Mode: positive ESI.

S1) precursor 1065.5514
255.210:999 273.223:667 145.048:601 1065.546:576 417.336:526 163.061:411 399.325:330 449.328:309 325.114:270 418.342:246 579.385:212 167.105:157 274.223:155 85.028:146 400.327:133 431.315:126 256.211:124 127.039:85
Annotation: [M+H-H2O]+ of C51H86O24: Tomatoside A, CC(CCC1(O)OC2CC3C4CCC5CC(OC6OC(CO)C(OC7OC(CO)C(O)C(O)C7OC7OC(CO)C(O)C(O)C7O)C(O)C6O)CCC5(C)C4CCC3(C)C2C1C)COC1OC(CO)C(O)C(O)C1O, or an isomer much like it. Class: Steroids and steroid derivatives. (p = 0.94). Elutes at 4.5 min.
Peak formulas, by exact mass: 85.028: C4H5O2+ | 127.039: C6H7O3+ | 163.061: C6H11O5+ | 255.210: C19H27+ | 325.114: C12H21O10+ | 399.325: C27H43O2+ | 417.336: C27H45O3+ | 431.315: C27H43O4+ | 449.328: C27H45O5+ | 1065.546: precursor

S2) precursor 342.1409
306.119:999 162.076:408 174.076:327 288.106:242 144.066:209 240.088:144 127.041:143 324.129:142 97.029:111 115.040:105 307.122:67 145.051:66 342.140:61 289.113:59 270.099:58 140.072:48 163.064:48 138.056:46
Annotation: Ion C12H24NO10+, likely [M+H]+ of C12H23NO10; structure open. (p = 0.96). Elutes at 0.2 min.
Peak formulas, by exact mass: 97.029: C5H5O2+ | 115.040: C5H7O3+ | 144.066: C6H10NO3+ | 162.076: C6H12NO4+ | 174.076: C7H12NO4+ | 289.113: C9H21O10+ (loss of C3H3N) | 306.119: C12H20NO8+ (loss of 2 H2O) | 324.129: C12H22NO9+ (loss of H2O) | 342.140: precursor

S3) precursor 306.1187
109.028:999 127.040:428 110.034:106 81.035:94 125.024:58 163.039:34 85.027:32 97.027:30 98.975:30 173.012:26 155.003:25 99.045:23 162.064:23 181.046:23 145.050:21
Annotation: Ion C12H20NO8+, likely [M+NH4]+ of C12H16O8; structure open. (p = 0.96). Elutes at 0.5 min.
Possible structures for C12H16O8 [M+NH4]+ (probability): O=Cc1ccc(COC2OC(CO)C(O)C(O)C2O)o1: 23% | OCc1ccc(C2OCC3OC(O)C(O)C(O)C3O2)o1 (in silico): 8% | something else: 69%
Peak formulas, by exact mass: 109.028: C6H5O2+ | 125.024: C6H5O3+ | 127.040: C6H7O3+

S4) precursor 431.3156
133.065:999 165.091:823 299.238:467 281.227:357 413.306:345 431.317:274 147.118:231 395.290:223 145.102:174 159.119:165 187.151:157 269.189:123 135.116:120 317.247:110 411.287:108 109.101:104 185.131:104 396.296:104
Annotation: Composition C27H43O4+; not identified further. (p = 1.00). Elutes at 5.5 min.
Peak formulas, by exact mass: 109.101: C8H13+ | 133.065: C9H9O+ | 135.116: C10H15+ | 165.091: C10H13O2+ | 281.227: C21H29+ | 299.238: C21H31O+ | 317.247: C21H33O2+ | 413.306: C27H41O3+ (loss of H2O) | 431.317: precursor

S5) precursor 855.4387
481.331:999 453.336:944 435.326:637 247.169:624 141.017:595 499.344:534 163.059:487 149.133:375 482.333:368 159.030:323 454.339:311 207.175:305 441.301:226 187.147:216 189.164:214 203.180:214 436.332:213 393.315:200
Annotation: Ion C43H67O17+, likely [M+H]+ of C43H66O17; structure open. (p = 0.94). Elutes at 5.4 min.
Possible structures for C43H66O17 [M+H]+ (probability): COC(=O)C1(C)CCC2(C(=O)OC3OC(CO)C(O)C(O)C3O)CCC3(C)C(=CCC4C5(C)CCC(OC6OC(C(=O)O)C(O)C(O)C6O)C(C)(CO)C5CCC43C)C2C1 (in silico): 11% | something else: 89%
Peak formulas, by exact mass: 149.133: C11H17+ | 163.059: C6H11O5+ | 189.164: C14H21+ | 203.180: C15H23+ | 207.175: C14H23O+ | 247.169: C16H23O2+ | 393.315: C28H41O+ | 435.326: C30H43O2+ | 441.301: C28H41O4+ | 453.336: C30H45O3+ | 481.331: C31H45O4+ | 499.344: C31H47O5+

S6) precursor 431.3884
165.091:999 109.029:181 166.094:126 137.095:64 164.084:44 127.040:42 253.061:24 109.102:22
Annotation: [M+H]+ of C29H50O2: alpha-Tocopherol, Cc1c(C)c2c(c(C)c1O)CCC(C)(CCCC(C)CCCC(C)CCCC(C)C)O2, or an isomer much like it. Class: Prenol lipids. (p = 0.93). Elutes at 0.6 min.
Peak formulas, by exact mass: 109.029: C6H5O2+ | 137.095: C9H13O+ | 165.091: C10H13O2+

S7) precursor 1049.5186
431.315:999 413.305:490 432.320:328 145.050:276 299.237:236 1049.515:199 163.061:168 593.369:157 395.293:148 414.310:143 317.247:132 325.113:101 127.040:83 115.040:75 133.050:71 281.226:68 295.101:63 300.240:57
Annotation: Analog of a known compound (CC1CCC2(OC1)OC1CC3C4CCC5CC(OC6OC(CO)C(OC7OC(CO)C(O)C(OC8OCC(O)C(O)C8O)C7OC7OC(CO)C(O)C(O)C7O)C(O)C6O)C(O)CC5(C)C4=CC(=O)C3(C)C1C2C); mass difference -13.9793, +H2 -O. Formula C50H80O23, [M+H]+. Suggests a carbonyl reduced to CH2. The scaffold is a hypothesis. Elutes at 4.1 min.
Peak formulas, by exact mass: 127.040: C6H7O3+ | 133.050: C5H9O4+ | 145.050: C6H9O4+ | 163.061: C6H11O5+ | 281.226: C21H29+ | 299.237: C21H31O+ | 317.247: C21H33O2+ | 325.113: C12H21O10+ | 395.293: C27H39O2+ | 413.305: C27H41O3+ | 431.315: C27H43O4+ | 593.369: C33H53O9+ | 1049.515: precursor

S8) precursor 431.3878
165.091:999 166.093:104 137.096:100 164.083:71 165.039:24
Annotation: [M+H]+ of C29H50O2: alpha-Tocopherol, Cc1c(C)c2c(c(C)c1O)CCC(C)(CCCC(C)CCCC(C)CCCC(C)C)O2, or an isomer much like it. Class: Prenol lipids. (p = 0.94). Elutes at 1.1 min.
Peak formulas, by exact mass: 137.096: C9H13O+ | 165.091: C10H13O2+

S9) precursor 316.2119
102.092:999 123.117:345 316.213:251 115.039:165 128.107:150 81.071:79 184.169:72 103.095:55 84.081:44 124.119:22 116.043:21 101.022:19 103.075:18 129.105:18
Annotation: Ion C16H30NO5+, likely [M+H]+ of C16H29NO5; structure open. Class: Fatty Acyls. (p = 0.91). Elutes at 2.6 min.
Possible structures for C16H29NO5 [M+H]+ (probability): COC(=O)CCC(=O)OCCN1C(C)(C)CC(O)CC1(C)C: 11% | CC1(C)CC(OC(=O)CCCC(=O)O)CC(C)(C)N1CCO (in silico): 3% | COC(=O)CCC(=O)OC1CC(C)(C)N(CCO)C(C)(C)C1 (in silico): 3% | something else: 83%
Peak formulas, by exact mass: 81.071: C6H9+ | 84.081: C5H10N+ | 102.092: C5H12NO+ | 115.039: C5H7O3+ | 123.117: C9H15+ | 128.107: C7H14NO+ | 184.169: C11H22NO+ | 316.213: precursor

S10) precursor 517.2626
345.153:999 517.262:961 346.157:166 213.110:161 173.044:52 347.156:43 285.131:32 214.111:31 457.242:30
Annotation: Ion C23H42NaO11+, likely [M+Na]+ of C23H42O11; structure open. (p = 0.98). Elutes at 4.9 min.
Possible structures for C23H42O11 [M+Na]+ (probability): CCC(C)C(CC(O)CC(=O)O)OC(=O)CC(O)CC(OC1OC(CO)C(O)C1O)C(C)CC: 11% | something else: 89%
Peak formulas, by exact mass: 173.044: C7H9O5+ | 213.110: C9H18NaO4+ | 345.153: C14H26NaO8+ | 517.262: precursor

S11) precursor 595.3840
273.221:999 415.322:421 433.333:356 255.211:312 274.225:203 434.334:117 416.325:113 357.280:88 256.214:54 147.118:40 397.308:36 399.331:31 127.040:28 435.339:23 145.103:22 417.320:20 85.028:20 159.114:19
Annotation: Ion C33H55O9+, likely [M+H]+ of C33H54O9; structure open. Class: Steroids and steroid derivatives. (p = 0.98). Elutes at 4.9 min.
Peak formulas, by exact mass: 255.211: C19H27+ | 273.221: C19H29O+ | 357.280: C24H37O2+ | 415.322: C27H43O3+

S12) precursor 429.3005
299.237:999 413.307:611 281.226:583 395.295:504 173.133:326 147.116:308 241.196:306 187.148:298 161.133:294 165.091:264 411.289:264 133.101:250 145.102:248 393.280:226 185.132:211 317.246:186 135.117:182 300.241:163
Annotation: Level 3: related to the [M+H]+ ion of Hecogenin, CC1CCC2(OC1)OC1CC3C4CCC5CC(O)CCC5(C)C4CC(=O)C3(C)C1C2C, with -H2 (-2.0157 Da). Ion C27H41O4+, neutral C27H40O4. Likely change: two fewer hydrogens (one more ring or double bond). The formula is firmer than the structure. Elutes at 5.5 min.
Peak formulas, by exact mass: 133.101: C10H13+ | 135.117: C10H15+ | 147.116: C11H15+ | 161.133: C12H17+ | 173.133: C13H17+ | 185.132: C14H17+ | 187.148: C14H19+ | 241.196: C18H25+ | 281.226: C21H29+ | 299.237: C21H31O+ | 317.246: C21H33O2+ | 393.280: C27H37O2+ (loss of 2 H2O) | 411.289: C27H39O3+ (loss of H2O)

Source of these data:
Source given for the study: food metagenome
Mass spectrometer: maXis
Preparation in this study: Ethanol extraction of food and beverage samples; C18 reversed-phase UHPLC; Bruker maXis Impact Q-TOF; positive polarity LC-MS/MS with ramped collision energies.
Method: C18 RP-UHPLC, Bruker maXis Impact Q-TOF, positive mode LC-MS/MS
Material: food and beverage
Extract: ethanol
Project: Global Foodomics dataset 3500
